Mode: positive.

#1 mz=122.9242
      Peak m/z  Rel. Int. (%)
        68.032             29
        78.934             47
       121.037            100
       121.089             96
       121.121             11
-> No confident match or formula. Retention time: 10.3 min.

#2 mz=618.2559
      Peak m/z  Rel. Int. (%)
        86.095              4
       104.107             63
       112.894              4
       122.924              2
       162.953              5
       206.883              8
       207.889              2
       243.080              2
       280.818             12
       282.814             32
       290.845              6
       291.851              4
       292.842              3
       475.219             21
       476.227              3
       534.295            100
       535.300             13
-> Not annotated. Retention time: 10.4 min.

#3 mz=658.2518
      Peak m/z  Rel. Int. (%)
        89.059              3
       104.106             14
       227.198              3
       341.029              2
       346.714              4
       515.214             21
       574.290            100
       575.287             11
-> Unknown. Retention time: 10.6 min.

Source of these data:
Organism or sample type: Homo sapiens
Mass spectrometer: 6545 Q-TOF LC/MS
Dataset: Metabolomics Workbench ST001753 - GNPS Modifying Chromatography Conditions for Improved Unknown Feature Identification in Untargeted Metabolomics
Tags: GNPS
Accession: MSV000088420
